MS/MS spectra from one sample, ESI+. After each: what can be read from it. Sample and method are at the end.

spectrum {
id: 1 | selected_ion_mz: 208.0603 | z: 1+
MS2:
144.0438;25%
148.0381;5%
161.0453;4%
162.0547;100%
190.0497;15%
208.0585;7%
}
Likely formula C10H9NO4 ([M+H]+, ion C10H10NO4+). Class: Indoles and derivatives. Estimated probability 0.96. tR 0.5 min.
Assigned peaks: 144.0438 C9H6NO+ (CH2O2 + H2O lost); 162.0547 C9H8NO2+ (CH2O2 lost); 190.0497 C10H8NO3+ (H2O lost); 208.0585 precursor
Structure candidates for C10H9NO4 [M+H]+, most likely first: 2-(7-hydroxy-2-oxo-1,3-dihydroindol-3-yl)acetic acid, O=C(O)CC1C(=O)Nc2c(O)cccc21: 0.14; 2-(6-hydroxy-2-oxo-1,3-dihydroindol-3-yl)acetic acid, O=C(O)CC1C(=O)Nc2cc(O)ccc21: 0.05; 2-(5-hydroxy-2-oxo-1,3-dihydroindol-3-yl)acetic acid, O=C(O)CC1C(=O)Nc2ccc(O)cc21 (in silico): 0.03; something else: 0.78

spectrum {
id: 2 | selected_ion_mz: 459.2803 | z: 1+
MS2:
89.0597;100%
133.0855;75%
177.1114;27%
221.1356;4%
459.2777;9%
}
C20H42O11, [M+H]+: decaethylene glycol or an isomer (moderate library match). OCCOCCOCCOCCOCCOCCOCCOCCOCCOCCO. Class: Organooxygen compounds. tR 1.2 min.
Assigned peaks: 89.0597 C4H9O2+; 133.0855 C6H13O3+; 177.1114 C8H17O4+; 459.2777 precursor

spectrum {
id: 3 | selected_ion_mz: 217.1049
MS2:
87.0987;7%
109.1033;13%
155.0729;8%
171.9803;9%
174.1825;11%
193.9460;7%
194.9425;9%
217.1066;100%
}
Not annotated. tR 1.3 min.

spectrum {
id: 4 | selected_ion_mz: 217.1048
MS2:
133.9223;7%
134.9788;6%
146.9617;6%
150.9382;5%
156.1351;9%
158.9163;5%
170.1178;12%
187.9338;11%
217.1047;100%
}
Unknown. tR 1.4 min.

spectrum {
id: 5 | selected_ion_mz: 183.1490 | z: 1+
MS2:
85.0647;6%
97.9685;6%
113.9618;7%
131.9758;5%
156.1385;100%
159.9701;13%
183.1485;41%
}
Likely formula C10H18N2O ([M+H]+, ion C10H19N2O+). Estimated probability 0.92. tR 1.5 min.
Assigned peaks: 85.0647 C5H9O+ (C5H10N2 lost); 156.1385 C9H18NO+ (HCN lost); 183.1485 precursor

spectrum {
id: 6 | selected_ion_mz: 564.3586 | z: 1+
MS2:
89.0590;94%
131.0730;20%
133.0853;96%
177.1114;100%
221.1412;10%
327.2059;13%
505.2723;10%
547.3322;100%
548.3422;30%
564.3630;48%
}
Ion formula C24H54NO13+; adduct and structure open. Class: Organooxygen compounds. Estimated probability 1.00. tR 2.1 min.
Assigned peaks: 89.0590 C4H9O2+; 133.0853 C6H13O3+; 177.1114 C8H17O4+; 547.3322 C24H51O13+ (NH3 lost); 564.3630 precursor

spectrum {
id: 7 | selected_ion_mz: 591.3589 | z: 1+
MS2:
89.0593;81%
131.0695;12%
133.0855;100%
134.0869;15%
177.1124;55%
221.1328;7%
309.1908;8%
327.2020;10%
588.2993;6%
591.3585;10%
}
Formula C26H54O14, ion [M+H]+. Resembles HO-PEG13-OH (OCCOCCOCCOCCOCCOCCOCCOCCOCCOCCOCCOCCOCCO) but not peak for peak; possibly an isomer. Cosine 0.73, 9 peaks. tR 2.3 min.
Assigned peaks: 89.0593 C4H9O2+; 131.0695 C6H11O3+; 133.0855 C6H13O3+; 177.1124 C8H17O4+; 591.3585 precursor

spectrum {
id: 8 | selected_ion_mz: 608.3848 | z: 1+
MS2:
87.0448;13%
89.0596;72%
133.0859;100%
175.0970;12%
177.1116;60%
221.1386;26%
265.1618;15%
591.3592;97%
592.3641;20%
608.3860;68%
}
[M+NH4]+ of C26H54O14. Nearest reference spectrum HO-PEG13-OH, C(O)COCCOCCOCCOCCOCCOCCOCCOCCOCCOCCOCCOCCO; the fit is partial, so an isomer is as likely. tR 2.3 min.
Assigned peaks: 87.0448 C4H7O2+; 89.0596 C4H9O2+; 133.0859 C6H13O3+; 177.1116 C8H17O4+; 221.1386 C10H21O5+; 608.3860 precursor

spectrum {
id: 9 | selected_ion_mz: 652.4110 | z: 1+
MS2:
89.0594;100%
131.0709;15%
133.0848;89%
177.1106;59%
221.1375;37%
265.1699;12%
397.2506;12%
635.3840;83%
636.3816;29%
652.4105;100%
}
Ion formula C28H62NO15+; adduct and structure open. Class: Organooxygen compounds. Estimated probability 1.00. tR 2.4 min.
Assigned peaks: 89.0594 C4H9O2+; 131.0709 C6H11O3+; 133.0848 C6H13O3+; 221.1375 C10H21O5+; 635.3840 C28H59O15+ (NH3 lost); 636.3816 C27H58NO15+ (CH4 lost); 652.4105 precursor

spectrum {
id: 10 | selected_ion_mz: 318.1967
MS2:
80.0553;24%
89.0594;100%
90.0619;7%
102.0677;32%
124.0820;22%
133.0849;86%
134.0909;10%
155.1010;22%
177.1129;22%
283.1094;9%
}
No confident match or formula. tR 2.4 min.

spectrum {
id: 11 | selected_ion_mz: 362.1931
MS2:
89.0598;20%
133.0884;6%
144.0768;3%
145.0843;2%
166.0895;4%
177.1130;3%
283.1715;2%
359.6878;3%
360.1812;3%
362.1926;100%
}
Unknown. tR 2.4 min.

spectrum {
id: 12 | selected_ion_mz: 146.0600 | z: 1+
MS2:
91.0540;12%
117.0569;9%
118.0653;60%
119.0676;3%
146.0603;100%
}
Ion formula C9H8NO+; adduct and structure open. Estimated probability 1.00. tR 2.6 min.
Assigned peaks: 91.0540 C7H7+ (C2HNO lost); 117.0569 C8H7N+•; 118.0653 C8H8N+ (CO lost); 146.0603 precursor

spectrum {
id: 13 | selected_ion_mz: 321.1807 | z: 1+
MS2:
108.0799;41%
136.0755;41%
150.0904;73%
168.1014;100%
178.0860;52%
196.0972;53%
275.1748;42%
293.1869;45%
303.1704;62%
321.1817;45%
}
Likely formula C17H24N2O4 ([M+H]+, ion C17H25N2O4+). Estimated probability 0.91. tR 2.7 min.
Assigned peaks: 108.0799 C7H10N+; 136.0755 C8H10NO+ (C9H15NO3 lost); 150.0904 C9H12NO+ (C8H13NO3 lost); 168.1014 C9H14NO2+ (C8H11NO2 lost); 178.0860 C10H12NO2+ (C7H13NO2 lost); 196.0972 C10H14NO3+ (C7H11NO lost); 275.1748 C16H23N2O2+ (CH2O2 lost); 293.1869 C16H25N2O3+ (CO lost); 303.1704 C17H23N2O3+ (H2O lost); 321.1817 precursor

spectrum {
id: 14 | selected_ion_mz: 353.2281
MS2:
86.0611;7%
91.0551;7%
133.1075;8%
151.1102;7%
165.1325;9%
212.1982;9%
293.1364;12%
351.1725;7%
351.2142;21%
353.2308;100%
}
Not annotated. tR 3.0 min.

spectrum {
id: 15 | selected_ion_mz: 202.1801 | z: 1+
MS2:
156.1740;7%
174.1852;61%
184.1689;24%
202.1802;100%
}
Likely formula C11H23NO2 ([M+H]+, ion C11H24NO2+). Estimated probability 0.97. tR 3.1 min.
Assigned peaks: 156.1740 C10H22N+ (CH2O2 lost); 174.1852 C10H24NO+ (CO lost); 184.1689 C11H22NO+ (H2O lost); 202.1802 precursor
Structure candidates for C11H23NO2 [M+H]+, most likely first: CCCCCCCCN(C=O)CCO (in silico): 0.18; something else: 0.82

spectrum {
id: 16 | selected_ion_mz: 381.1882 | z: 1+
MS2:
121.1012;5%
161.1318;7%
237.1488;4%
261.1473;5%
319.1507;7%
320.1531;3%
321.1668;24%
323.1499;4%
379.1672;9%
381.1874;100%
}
Likely formula C18H30O7 ([M+Na]+, ion C18H30NaO7+). Estimated probability 0.94. tR 3.2 min.
Assigned peaks: 121.1012 C9H13+; 161.1318 C12H17+; 237.1488 C14H21O3+ (C4H9NaO4 lost); 261.1473 C16H21O3+ (C2H9NaO4 lost); 319.1507 C16H24NaO5+ (C2H6O2 lost); 321.1668 C16H26NaO5+ (C2H4O2 lost); 381.1874 precursor
Structure candidates for C18H30O7 [M+Na]+, most likely first: 2-[6-(2,4-diacetyloxybutyl)-3-methyloxan-2-yl]ethyl acetate, CC(=O)OCCC(CC1CCC(C)C(CCOC(C)=O)O1)OC(C)=O: 0.15; something else: 0.85

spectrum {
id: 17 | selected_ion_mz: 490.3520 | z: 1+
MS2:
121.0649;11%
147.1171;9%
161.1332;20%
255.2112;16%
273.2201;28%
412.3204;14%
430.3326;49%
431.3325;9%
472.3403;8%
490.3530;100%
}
Likely formula C29H47NO5 ([M+H]+, ion C29H48NO5+). Estimated probability 0.91. tR 3.2 min.
Assigned peaks: 121.0649 C8H9O+; 147.1171 C11H15+; 161.1332 C12H17+; 255.2112 C19H27+; 273.2201 C19H29O+; 412.3204 C27H42NO2+ (C2H6O3 lost); 430.3326 C27H44NO3+ (C2H4O2 lost); 472.3403 C29H46NO4+ (H2O lost); 490.3530 precursor
Structure candidates for C29H47NO5 [M+H]+, most likely first: CC(=O)OC1CC(CO)CNC12OC1CC3C4CCC5CC(O)CCC5(C)C4CCC3(C)C1C2C (in silico): 0.15; CC(=O)OC1CCC2(C)C(CCC3C2CCC2(C)C3CC3OC4(NCC(CO)CC4O)C(C)C32)C1 (in silico): 0.03; something else: 0.82

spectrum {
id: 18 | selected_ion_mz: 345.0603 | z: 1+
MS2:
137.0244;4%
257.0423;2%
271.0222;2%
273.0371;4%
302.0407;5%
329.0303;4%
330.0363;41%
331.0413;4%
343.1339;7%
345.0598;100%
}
Likely formula C17H12O8 ([M+H]+, ion C17H13O8+). Class: Flavonoids. Estimated probability 0.94. tR 3.3 min.
Assigned peaks: 302.0407 C15H10O7+•; 329.0303 C16H9O8+ (CH4 lost); 330.0363 C16H10O8+•; 345.0598 precursor
Structure candidates for C17H12O8 [M+H]+, most likely first: 5,3',4'-Trihydroxy-3-methoxy-6,7-methylenedioxyflavone, COc1c(-c2ccc(O)c(O)c2)oc2cc3c(c(O)c2c1=O)OCO3: 0.48; Wharangin, COc1c(-c2ccc(O)c(O)c2)oc2c3c(cc(O)c2c1=O)OCO3: 0.06; something else: 0.46

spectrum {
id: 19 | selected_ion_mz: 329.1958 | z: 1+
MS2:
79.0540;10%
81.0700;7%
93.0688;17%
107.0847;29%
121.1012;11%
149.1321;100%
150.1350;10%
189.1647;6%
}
Likely formula C17H28O6 ([M+H]+, ion C17H29O6+). Class: Carboxylic acids and derivatives. Estimated probability 0.90. tR 3.5 min.
Assigned peaks: 79.0540 C6H7+; 81.0700 C6H9+; 93.0688 C7H9+; 107.0847 C8H11+; 121.1012 C9H13+; 149.1321 C11H17+ (C6H12O6 lost)

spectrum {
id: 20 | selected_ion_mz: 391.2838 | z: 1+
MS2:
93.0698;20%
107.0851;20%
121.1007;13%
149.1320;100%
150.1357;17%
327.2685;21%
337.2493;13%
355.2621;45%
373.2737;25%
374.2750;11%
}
Likely formula C24H38O4 ([M+H]+, ion C24H39O4+). Class: Steroids and steroid derivatives. Estimated probability 0.94. tR 3.5 min.
Assigned peaks: 93.0698 C7H9+; 107.0851 C8H11+; 121.1007 C9H13+; 149.1320 C11H17+; 327.2685 C23H35O+ (CH2O2 + H2O lost); 355.2621 C24H35O2+ (2 H2O lost); 373.2737 C24H37O3+ (H2O lost)
Structure candidates for C24H38O4 [M+H]+, most likely first: 12-Ketolithocholic acid, CC(CCC(=O)O)C1CCC2C3CCC4CC(O)CCC4(C)C3CC(=O)C12C: 0.20; 3beta-Hydroxy-11-oxo-5beta-cholan-24-oic Acid, CC(CCC(=O)O)C1CCC2C3CCC4CC(O)CCC4(C)C3C(=O)CC12C: 0.06; 3a,7k-chenodeoxy-cholic-acid, CC(CCC(=O)O)C1CCC2C3C(=O)CC4CC(O)CCC4(C)C3CCC12C: 0.06; 7beta-Hydroxy-12-oxo-5beta-cholan-24-oic Acid, CC(CCC(=O)O)C1CCC2C3C(O)CC4CCCCC4(C)C3CC(=O)C12C: 0.03; something else: 0.65

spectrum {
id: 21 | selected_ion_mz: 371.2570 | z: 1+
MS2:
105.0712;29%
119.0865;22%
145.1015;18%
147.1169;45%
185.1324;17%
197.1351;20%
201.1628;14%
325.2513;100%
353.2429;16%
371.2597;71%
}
Ion formula C24H35O3+; adduct and structure open. Class: Steroids and steroid derivatives. Estimated probability 1.00. tR 3.6 min.
Assigned peaks: 145.1015 C11H13+; 147.1169 C11H15+; 185.1324 C14H17+ (C10H18O3 lost); 201.1628 C15H21+ (C9H14O3 lost); 325.2513 C23H33O+ (CH2O2 lost); 371.2597 precursor
Structure candidates for C24H34O3 [M+H]+, most likely first: CC(CCC(=O)O)C1CCC2C3C=CC4C=CCCC4(C)C3CC(=O)C12C (in silico): 0.10; 3-Oxo-5beta-chola-8(14),11-dien-24-oic Acid, CC(CCC(=O)O)C1CCC2=C3CCC4CC(=O)CCC4(C)C3C=CC21C: 0.04; something else: 0.86

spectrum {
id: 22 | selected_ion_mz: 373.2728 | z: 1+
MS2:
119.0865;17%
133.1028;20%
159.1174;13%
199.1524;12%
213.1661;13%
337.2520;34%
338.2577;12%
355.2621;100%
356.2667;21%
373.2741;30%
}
Ion formula C24H37O3+; adduct and structure open. Class: Steroids and steroid derivatives. Estimated probability 0.99. tR 3.9 min.
Assigned peaks: 159.1174 C12H15+; 337.2520 C24H33O+ (2 H2O lost); 355.2621 C24H35O2+ (H2O lost); 373.2741 precursor

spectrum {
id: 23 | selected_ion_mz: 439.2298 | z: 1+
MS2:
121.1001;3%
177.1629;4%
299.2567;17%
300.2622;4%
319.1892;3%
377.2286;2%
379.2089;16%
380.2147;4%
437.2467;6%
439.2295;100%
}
Likely formula C21H36O8 ([M+Na]+, ion C21H36NaO8+). Estimated probability 0.99. tR 3.9 min.
Assigned peaks: 121.1001 C9H13+; 177.1629 C13H21+; 299.2567 C18H35O3+ (C3HNaO5 lost); 319.1892 C19H27O4+ (C2H9NaO4 lost); 377.2286 C20H34NaO5+ (CH2O3 lost); 379.2089 C19H32NaO6+ (C2H4O2 lost); 439.2295 precursor

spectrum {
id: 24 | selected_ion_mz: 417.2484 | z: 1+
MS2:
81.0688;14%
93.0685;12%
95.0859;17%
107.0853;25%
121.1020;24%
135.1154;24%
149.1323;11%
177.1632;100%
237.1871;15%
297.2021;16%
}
Likely formula C21H36O8 ([M+H]+, ion C21H37O8+). Another ion of the same compound would help confirm this. Estimated probability 0.92. tR 3.9 min.
Assigned peaks: 95.0859 C7H11+; 107.0853 C8H11+; 149.1323 C11H17+; 177.1632 C13H21+

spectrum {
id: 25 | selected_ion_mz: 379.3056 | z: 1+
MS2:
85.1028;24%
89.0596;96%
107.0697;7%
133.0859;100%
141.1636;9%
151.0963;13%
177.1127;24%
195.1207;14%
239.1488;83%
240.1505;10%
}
Likely formula C20H42O6 ([M+H]+, ion C20H43O6+). Estimated probability 0.97. tR 4.1 min.
Assigned peaks: 89.0596 C4H9O2+; 107.0697 C4H11O3+; 133.0859 C6H13O3+; 141.1636 C10H21+; 151.0963 C6H15O4+; 177.1127 C8H17O4+; 239.1488 C10H23O6+ (C10H20 lost)
Structure candidates for C20H42O6 [M+H]+, most likely first: 2-[2-[2-[2-(2-decoxyethoxy)ethoxy]ethoxy]ethoxy]ethanol, CCCCCCCCCCOCCOCCOCCOCCOCCO: 0.43; CCCCCCCCC(C)OCCOCCOCCOCCOCCO: 0.17; CCCCCCC(C)CCOCCOCCOCCOCCOCCO: 0.04; something else: 0.36

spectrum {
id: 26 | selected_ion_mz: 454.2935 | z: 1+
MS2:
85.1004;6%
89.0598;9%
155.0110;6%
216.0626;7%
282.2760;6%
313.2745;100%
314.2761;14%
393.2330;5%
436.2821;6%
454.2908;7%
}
[M+H]+ of LPE 16:0, C21H44NO7P (rule-based lipid annotation). tR 4.3 min.
Assigned peaks: 85.1004 C6H13+; 89.0598 C4H9O2+; 155.0110 C3H8O5P+; 216.0626 C5H15NO6P+; 313.2745 C19H37O3+ (C2H8NO4P lost); 436.2821 C21H43NO6P+ (H2O lost); 454.2908 precursor

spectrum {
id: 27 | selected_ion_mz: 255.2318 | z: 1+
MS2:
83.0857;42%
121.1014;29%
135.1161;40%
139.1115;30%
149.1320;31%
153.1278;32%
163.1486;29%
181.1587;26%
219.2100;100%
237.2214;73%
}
Ion formula C16H31O2+; adduct and structure open. Estimated probability 1.00. tR 4.3 min.
Assigned peaks: 83.0857 C6H11+ (C10H20O2 lost); 121.1014 C9H13+ (C7H18O2 lost); 135.1161 C10H15+ (C6H16O2 lost); 139.1115 C9H15O+ (C7H16O lost); 153.1278 C10H17O+ (C6H14O lost); 181.1587 C12H21O+ (C4H10O lost); 219.2100 C16H27+ (2 H2O lost); 237.2214 C16H29O+ (H2O lost)

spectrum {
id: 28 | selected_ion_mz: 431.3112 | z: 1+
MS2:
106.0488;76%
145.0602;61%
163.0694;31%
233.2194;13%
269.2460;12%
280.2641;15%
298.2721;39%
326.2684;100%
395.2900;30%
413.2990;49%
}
Likely formula C22H42N2O6 ([M+H]+, ion C22H43N2O6+). Class: Carboxylic acids and derivatives. Estimated probability 0.97. tR 4.3 min.
Assigned peaks: 106.0488 C3H8NO3+; 145.0602 C5H9N2O3+; 269.2460 C17H33O2+ (C5H10N2O4 lost); 280.2641 C18H34NO+ (C4H9NO5 lost); 326.2684 C19H36NO3+ (C3H7NO3 lost); 395.2900 C22H39N2O4+ (2 H2O lost); 413.2990 C22H41N2O5+ (H2O lost)
Structure candidates for C22H42N2O6 [M+H]+, most likely first: N-3-hydroxy-13-methyl-hexadecanoyl glycyl-serine, CC(C)CCCCCCCCCCCC(O)CC(=O)NCC(=O)NC(CO)C(=O)O: 0.46; CCCCCCCCCCCCCCC(O)CC(=O)NCC(=O)NC(CO)C(=O)O (in silico): 0.04; something else: 0.50

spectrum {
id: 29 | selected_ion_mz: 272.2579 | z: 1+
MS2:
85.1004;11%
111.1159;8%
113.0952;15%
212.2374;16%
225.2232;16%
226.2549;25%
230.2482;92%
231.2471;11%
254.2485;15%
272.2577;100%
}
Ion formula C16H34NO2+; adduct and structure open. Estimated probability 0.97. tR 4.5 min.
Assigned peaks: 85.1004 C6H13+ (C10H21NO2 lost); 111.1159 C8H15+ (C8H19NO2 lost); 113.0952 C7H13O+ (C9H21NO lost); 212.2374 C14H30N+ (C2H4O2 lost); 230.2482 C14H32NO+ (C2H2O lost); 254.2485 C16H32NO+ (H2O lost); 272.2577 precursor

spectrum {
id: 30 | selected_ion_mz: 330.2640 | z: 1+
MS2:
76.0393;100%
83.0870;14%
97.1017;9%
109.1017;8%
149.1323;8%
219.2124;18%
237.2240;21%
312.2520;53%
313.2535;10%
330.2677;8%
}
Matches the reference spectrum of 3-hydroxyhexadecanoyl glycine. Formula C18H35NO4, ion [M+H]+, structure CCCCCCCCCCCCCC(O)CC(=O)NCC(=O)O. The spectrum does not place double bonds or branches. (Organic acids and derivatives > Carboxylic acids and derivatives). tR 4.5 min.
Assigned peaks: 76.0393 C2H6NO2+; 97.1017 C7H13+; 109.1017 C8H13+; 149.1323 C11H17+ (C7H19NO4 lost); 312.2520 C18H34NO3+ (H2O lost)

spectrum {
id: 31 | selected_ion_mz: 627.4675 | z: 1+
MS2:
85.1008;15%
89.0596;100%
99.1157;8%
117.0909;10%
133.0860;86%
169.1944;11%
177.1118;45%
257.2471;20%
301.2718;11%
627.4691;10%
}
Likely formula C32H66O11 ([M+H]+, ion C32H67O11+). Class: Organooxygen compounds. Estimated probability 0.96. tR 4.6 min.
Assigned peaks: 85.1008 C6H13+; 89.0596 C4H9O2+; 117.0909 C6H13O2+; 133.0860 C6H13O3+; 169.1944 C12H25+; 177.1118 C8H17O4+; 257.2471 C16H33O2+; 627.4691 precursor
Structure candidates for C32H66O11 [M+H]+, most likely first: CCCCCCCCCCCCOCCOCCOCCOCCOCCOCCOCCOCCOCCOCCO: 0.46; something else: 0.54

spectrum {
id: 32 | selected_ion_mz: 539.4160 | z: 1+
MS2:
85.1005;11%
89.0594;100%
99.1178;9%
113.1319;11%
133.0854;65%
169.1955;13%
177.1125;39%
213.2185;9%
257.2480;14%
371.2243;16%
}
Likely formula C28H58O9 ([M+H]+, ion C28H59O9+). Class: Organooxygen compounds. Estimated probability 0.97. tR 4.7 min.
Assigned peaks: 85.1005 C6H13+; 89.0594 C4H9O2+; 113.1319 C8H17+; 133.0854 C6H13O3+; 169.1955 C12H25+; 177.1125 C8H17O4+; 257.2480 C16H33O2+
Structure candidates for C28H58O9 [M+H]+, most likely first: Octaethylene glycol monododecyl ether, CCCCCCCCCCCCOCCOCCOCCOCCOCCOCCOCCOCCO: 0.50; something else: 0.50

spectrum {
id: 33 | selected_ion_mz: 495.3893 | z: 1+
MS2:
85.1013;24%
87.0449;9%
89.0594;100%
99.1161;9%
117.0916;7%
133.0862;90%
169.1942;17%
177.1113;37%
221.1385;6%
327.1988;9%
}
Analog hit: Laureth-5 | CCCCCCCCCCCCOCCOCCOCCOCCOCCO | [M+H]+ | delta +88.0524 | +C4H8O2. Likely C26H54O8, observed as [M+H]+. The scaffold is a hypothesis. tR 4.7 min.
Assigned peaks: 85.1013 C6H13+; 89.0594 C4H9O2+; 99.1161 C7H15+; 117.0916 C6H13O2+; 133.0862 C6H13O3+; 169.1942 C12H25+; 177.1113 C8H17O4+; 221.1385 C10H21O5+

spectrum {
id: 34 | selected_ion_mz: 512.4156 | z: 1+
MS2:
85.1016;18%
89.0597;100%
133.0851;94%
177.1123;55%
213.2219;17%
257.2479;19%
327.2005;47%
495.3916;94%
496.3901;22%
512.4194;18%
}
Likely formula C26H54O8 ([M+NH4]+, ion C26H58NO8+). Class: Organooxygen compounds. Estimated probability 0.96. tR 4.7 min.
Assigned peaks: 85.1016 C6H13+; 89.0597 C4H9O2+; 133.0851 C6H13O3+; 177.1123 C8H17O4+; 213.2219 C14H29O+; 257.2479 C16H33O2+; 327.2005 C14H31O8+ (C12H27N lost); 512.4194 precursor
Structure candidates for C26H54O8 [M+NH4]+, most likely first: Dodecylheptaglycol, CCCCCCCCCCCCOCCOCCOCCOCCOCCOCCOCCO: 0.59; something else: 0.41

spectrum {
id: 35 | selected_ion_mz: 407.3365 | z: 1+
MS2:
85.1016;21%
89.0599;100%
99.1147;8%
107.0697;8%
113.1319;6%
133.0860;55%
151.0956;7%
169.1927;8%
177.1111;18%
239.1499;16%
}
Formula C22H46O6, ion [M+H]+. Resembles Laureth-5 (CCCCCCCCCCCCOCCOCCOCCOCCOCCO) but not peak for peak; possibly an isomer. Chain, branch and double-bond positions are not determined. tR 4.9 min.
Assigned peaks: 85.1016 C6H13+; 113.1319 C8H17+; 151.0956 C6H15O4+

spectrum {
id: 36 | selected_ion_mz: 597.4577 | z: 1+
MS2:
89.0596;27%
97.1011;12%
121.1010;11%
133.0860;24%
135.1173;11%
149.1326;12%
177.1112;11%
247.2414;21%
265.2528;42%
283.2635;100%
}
Likely formula C31H64O10 ([M+H]+, ion C31H65O10+). Class: Organooxygen compounds. Estimated probability 0.93. tR 5.0 min.
Assigned peaks: 89.0596 C4H9O2+; 97.1011 C7H13+; 121.1010 C9H13+; 133.0860 C6H13O3+; 135.1173 C10H15+; 149.1326 C11H17+; 177.1112 C8H17O4+; 247.2414 C18H31+; 265.2528 C18H33O+; 283.2635 C18H35O2+
Structure candidates for C31H64O10 [M+H]+, most likely first: CCCCCCCCCCCCCOCCOCCOCCOCCOCCOCCOCCOCCOCCO: 0.22; CC(C)CCCCCCCCCCOCCOCCOCCOCCOCCOCCOCCOCCOCCO: 0.05; something else: 0.73

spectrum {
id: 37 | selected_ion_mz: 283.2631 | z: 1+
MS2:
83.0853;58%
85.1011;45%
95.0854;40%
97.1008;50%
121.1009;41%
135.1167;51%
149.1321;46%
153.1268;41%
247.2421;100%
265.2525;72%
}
Ion formula C18H35O2+; adduct and structure open. May be an in-source fragment. Estimated probability 1.00. tR 5.0 min.
Assigned peaks: 83.0853 C6H11+; 85.1011 C6H13+ (C12H22O2 lost); 95.0854 C7H11+ (C11H24O2 lost); 97.1008 C7H13+ (C11H22O2 lost); 121.1009 C9H13+ (C9H22O2 lost); 135.1167 C10H15+ (C8H20O2 lost); 149.1321 C11H17+ (C7H18O2 lost); 153.1268 C10H17O+ (C8H18O lost); 247.2421 C18H31+ (2 H2O lost); 265.2525 C18H33O+ (H2O lost)

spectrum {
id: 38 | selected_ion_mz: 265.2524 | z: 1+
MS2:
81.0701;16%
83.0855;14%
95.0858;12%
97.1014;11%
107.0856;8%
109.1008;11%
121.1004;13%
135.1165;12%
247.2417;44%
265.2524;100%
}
Ion formula C18H33O+; adduct and structure open. Class: Fatty Acyls. Estimated probability 1.00. Possibly an in-source product of scan 36. tR 5.0 min.
Assigned peaks: 81.0701 C6H9+ (C12H24O lost); 83.0855 C6H11+ (C12H22O lost); 95.0858 C7H11+ (C11H22O lost); 97.1014 C7H13+ (C11H20O lost); 107.0856 C8H11+ (C10H22O lost); 109.1008 C8H13+ (C10H20O lost); 121.1004 C9H13+ (C9H20O lost); 135.1165 C10H15+ (C8H18O lost); 247.2417 C18H31+ (H2O lost); 265.2524 precursor

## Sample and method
Source: Homo sapiens
Mass spectrometer: maXis
This injection: material: feces (swab extract); extract: 90% ethanol-water
Study: AMG Veg 500 09222016
